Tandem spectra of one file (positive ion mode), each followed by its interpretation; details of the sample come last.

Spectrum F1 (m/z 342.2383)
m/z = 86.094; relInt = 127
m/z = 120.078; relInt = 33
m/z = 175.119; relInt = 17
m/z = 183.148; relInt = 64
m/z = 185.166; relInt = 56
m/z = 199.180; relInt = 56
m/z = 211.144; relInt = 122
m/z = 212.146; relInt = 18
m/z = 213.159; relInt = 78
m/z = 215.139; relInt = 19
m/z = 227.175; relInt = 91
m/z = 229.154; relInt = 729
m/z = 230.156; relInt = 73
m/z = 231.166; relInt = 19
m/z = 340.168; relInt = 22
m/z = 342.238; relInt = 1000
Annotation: Level 3: C17H31N3O4 | [M+H]+ | diprotin A or isomer | CCC(C)C(N)C(=O)N1CCCC1C(=O)NC(C(=O)O)C(C)CC. RT 165 s.
Peaks: 183.148 C10H19N2O+; 211.144 C11H19N2O2+; 229.154 C11H21N2O3+; 342.238 precursor

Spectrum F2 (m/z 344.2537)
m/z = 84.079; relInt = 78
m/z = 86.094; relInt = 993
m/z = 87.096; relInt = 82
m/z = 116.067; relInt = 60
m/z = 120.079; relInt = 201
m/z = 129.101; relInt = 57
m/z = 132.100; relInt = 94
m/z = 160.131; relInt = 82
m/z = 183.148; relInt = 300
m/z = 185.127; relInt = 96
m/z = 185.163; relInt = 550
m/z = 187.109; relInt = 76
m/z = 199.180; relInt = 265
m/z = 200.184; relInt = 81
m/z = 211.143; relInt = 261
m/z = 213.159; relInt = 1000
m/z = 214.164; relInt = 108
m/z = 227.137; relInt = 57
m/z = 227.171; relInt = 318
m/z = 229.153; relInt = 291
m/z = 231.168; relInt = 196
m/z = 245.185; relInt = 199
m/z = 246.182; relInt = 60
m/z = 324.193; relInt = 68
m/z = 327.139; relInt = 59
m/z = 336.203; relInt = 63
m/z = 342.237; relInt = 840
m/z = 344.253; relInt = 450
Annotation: C17H34N3O4+; most likely C17H33N3O4 as [M+H]+. No structure assigned. RT 170 s.
Peaks: 129.101 C6H13N2O+; 183.148 C10H19N2O+; 185.127 C9H17N2O2+; 185.163 C10H21N2O+; 199.180 C11H23N2O+; 211.143 C11H19N2O2+; 213.159 C11H21N2O2+; 227.137 C11H19N2O3+; 229.153 C11H21N2O3+; 231.168 C11H23N2O3+; 245.185 C12H25N2O3+ (C5H9NO lost); 344.253 precursor

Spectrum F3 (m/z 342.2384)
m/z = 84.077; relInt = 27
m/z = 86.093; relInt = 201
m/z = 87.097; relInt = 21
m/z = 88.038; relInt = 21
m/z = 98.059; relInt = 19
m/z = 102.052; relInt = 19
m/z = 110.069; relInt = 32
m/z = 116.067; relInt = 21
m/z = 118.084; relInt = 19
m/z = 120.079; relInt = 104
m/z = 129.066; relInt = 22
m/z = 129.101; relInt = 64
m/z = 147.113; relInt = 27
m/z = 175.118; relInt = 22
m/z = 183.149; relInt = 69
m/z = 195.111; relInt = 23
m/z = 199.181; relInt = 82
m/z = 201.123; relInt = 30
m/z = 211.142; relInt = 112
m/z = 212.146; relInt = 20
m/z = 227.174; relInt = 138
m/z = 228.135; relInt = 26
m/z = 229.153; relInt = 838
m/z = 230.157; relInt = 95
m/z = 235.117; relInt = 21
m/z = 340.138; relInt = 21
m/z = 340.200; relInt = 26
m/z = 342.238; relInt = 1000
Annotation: [M+H]+ of C17H31N3O4: diprotin A, CCC(C)C(N)C(=O)N1CCCC1C(=O)NC(C(=O)O)C(C)CC, or an isomer much like it. Class: Carboxylic acids and derivatives. RT 158 s.
Peaks: 129.101 C6H13N2O+; 183.149 C10H19N2O+; 211.142 C11H19N2O2+; 227.174 C12H23N2O2+; 229.153 C11H21N2O3+; 342.238 precursor
Chance of each structure for C17H31N3O4 [M+H]+: diprotin A, CCC(C)C(N)C(=O)N1CCCC1C(=O)NC(C(=O)O)C(C)CC: 32%; Leu-Pro-Ile, CCC(C)C(NC(=O)C1CCCN1C(=O)C(N)CC(C)C)C(=O)O: 6%; Ile-Pro-Leu, CCC(C)C(N)C(=O)N1CCCC1C(=O)NC(CC(C)C)C(=O)O: 4%; Leu-Pro-Leu, CC(C)CC(N)C(=O)N1CCCC1C(=O)NC(CC(C)C)C(=O)O: 3%; something else: 55%

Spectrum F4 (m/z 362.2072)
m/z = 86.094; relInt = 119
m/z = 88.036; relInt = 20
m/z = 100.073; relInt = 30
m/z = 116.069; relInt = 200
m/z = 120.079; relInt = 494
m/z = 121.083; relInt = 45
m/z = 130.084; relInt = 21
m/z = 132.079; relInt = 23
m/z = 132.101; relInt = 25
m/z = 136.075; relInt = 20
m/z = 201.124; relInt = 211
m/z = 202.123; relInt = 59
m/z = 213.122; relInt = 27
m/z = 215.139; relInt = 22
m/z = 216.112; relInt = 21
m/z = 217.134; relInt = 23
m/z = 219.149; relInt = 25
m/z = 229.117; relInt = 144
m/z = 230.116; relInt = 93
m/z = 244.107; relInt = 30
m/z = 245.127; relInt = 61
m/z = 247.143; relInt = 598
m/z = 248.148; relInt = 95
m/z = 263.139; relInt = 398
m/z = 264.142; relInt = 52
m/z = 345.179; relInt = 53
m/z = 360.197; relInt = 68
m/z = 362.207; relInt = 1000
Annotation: C19H28N3O4+; most likely C19H27N3O4 as [M+H]+. No structure assigned. Class: Carboxylic acids and derivatives. RT 157 s.
Peaks: 132.101 C6H14NO2+; 201.124 C12H15N3+•; 202.123 C13H16NO+; 213.122 C10H17N2O3+; 229.117 C10H17N2O4+; 230.116 C14H16NO2+; 244.107 C13H14N3O2+; 245.127 C14H17N2O2+; 247.143 C14H19N2O2+; 263.139 C14H19N2O3+ (C5H9NO lost); 345.179 C19H25N2O4+ (NH3 lost); 362.207 precursor

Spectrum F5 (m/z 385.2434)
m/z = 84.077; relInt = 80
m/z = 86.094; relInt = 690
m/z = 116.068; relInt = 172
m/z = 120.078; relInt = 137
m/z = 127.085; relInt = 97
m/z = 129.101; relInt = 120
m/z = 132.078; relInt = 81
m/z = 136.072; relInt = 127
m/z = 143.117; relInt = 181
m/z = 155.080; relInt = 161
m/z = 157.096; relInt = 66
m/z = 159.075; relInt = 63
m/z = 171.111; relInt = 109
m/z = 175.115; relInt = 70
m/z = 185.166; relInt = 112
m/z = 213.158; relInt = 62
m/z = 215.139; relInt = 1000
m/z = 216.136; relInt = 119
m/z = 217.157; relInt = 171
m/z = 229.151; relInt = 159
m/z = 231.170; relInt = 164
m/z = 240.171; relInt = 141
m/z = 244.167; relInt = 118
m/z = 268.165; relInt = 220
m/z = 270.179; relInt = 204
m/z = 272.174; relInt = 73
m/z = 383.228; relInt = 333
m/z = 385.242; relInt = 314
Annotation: C18H33N4O5+; most likely C18H32N4O5 as [M+H]+. No structure assigned. RT 159 s.
Peaks: 129.101 C6H13N2O+; 136.072 C3H10N3O3+; 143.117 C7H15N2O+; 155.080 C7H11N2O2+; 157.096 C7H13N2O2+; 159.075 C6H11N2O3+; 171.111 C8H15N2O2+; 213.158 C11H21N2O2+; 215.139 C10H19N2O3+; 217.157 C15H21O+; 231.170 C11H23N2O3+; 268.165 C13H22N3O3+; 270.179 C13H24N3O3+; 272.174 C16H22N3O+; 385.242 precursor

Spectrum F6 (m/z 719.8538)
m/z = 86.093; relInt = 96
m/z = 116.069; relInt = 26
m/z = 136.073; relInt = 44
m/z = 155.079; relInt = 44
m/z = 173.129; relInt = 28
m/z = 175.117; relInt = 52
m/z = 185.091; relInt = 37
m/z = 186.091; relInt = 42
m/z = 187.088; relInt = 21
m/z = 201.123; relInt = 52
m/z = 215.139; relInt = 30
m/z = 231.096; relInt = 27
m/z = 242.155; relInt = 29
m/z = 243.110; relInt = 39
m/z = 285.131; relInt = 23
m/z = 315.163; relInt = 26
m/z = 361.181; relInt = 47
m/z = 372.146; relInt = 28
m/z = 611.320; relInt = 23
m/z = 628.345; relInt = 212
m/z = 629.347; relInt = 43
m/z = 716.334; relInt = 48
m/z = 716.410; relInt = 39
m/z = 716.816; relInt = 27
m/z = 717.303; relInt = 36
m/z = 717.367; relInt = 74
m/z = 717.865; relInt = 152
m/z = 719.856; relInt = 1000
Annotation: Not annotated. RT 165 s.

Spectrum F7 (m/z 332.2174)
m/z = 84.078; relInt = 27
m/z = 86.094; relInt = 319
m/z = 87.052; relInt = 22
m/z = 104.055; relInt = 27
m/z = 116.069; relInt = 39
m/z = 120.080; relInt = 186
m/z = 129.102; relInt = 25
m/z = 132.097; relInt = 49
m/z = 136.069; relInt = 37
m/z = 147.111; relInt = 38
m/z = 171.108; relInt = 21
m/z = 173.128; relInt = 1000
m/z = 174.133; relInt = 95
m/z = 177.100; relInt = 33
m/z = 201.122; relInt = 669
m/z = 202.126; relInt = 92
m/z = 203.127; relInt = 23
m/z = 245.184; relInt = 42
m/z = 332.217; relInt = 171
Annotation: C15H30N3O5+; most likely C15H29N3O5 as [M+H]+. No structure assigned. Class: Carboxylic acids and derivatives. RT 157 s.
Peaks: 120.080 C8H10N+; 173.128 C8H17N2O2+; 201.122 C9H17N2O3+; 245.184 C12H25N2O3+ (C3H5NO2 lost); 332.217 precursor
Chance of each structure for C15H29N3O5 [M+H]+: Ser-Leu-Leu, CC(C)CC(NC(=O)C(CC(C)C)NC(=O)C(N)CO)C(=O)O: 23%; Ser-Leu-Ile, CCC(C)C(NC(=O)C(CC(C)C)NC(=O)C(N)CO)C(=O)O: 9%; Ser-Ile-Leu, CCC(C)C(NC(=O)C(N)CO)C(=O)NC(CC(C)C)C(=O)O: 7%; Ser-Ile-Ile, CCC(C)C(NC(=O)C(NC(=O)C(N)CO)C(C)CC)C(=O)O: 5%; something else: 56%

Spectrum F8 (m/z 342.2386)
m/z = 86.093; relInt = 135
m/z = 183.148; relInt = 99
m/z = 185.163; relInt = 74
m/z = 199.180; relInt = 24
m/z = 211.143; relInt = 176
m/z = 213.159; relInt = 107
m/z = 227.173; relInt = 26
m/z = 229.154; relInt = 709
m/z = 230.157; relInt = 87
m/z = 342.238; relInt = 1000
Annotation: Level 3: C17H31N3O4 | [M+H]+ | diprotin A or isomer | CCC(C)C(N)C(=O)N1CCCC1C(=O)NC(C(=O)O)C(C)CC. Compound class: Carboxylic acids and derivatives. RT 164 s.
Peaks: 183.148 C10H19N2O+; 211.143 C11H19N2O2+; 229.154 C11H21N2O3+; 342.238 precursor

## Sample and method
Organism or sample type: Mus musculus
MS platform: maXis
Sample: time: 11 months; genotype: Iga knockout; strain: C57Bl/6; material: feces; method: reverse phase C18, ESI positive, maXis Impact HD; health: NASH, HCC, no IgA; extract: ethanol-water (9:1); treatment: high-fat diet; antibiotics: none
Title: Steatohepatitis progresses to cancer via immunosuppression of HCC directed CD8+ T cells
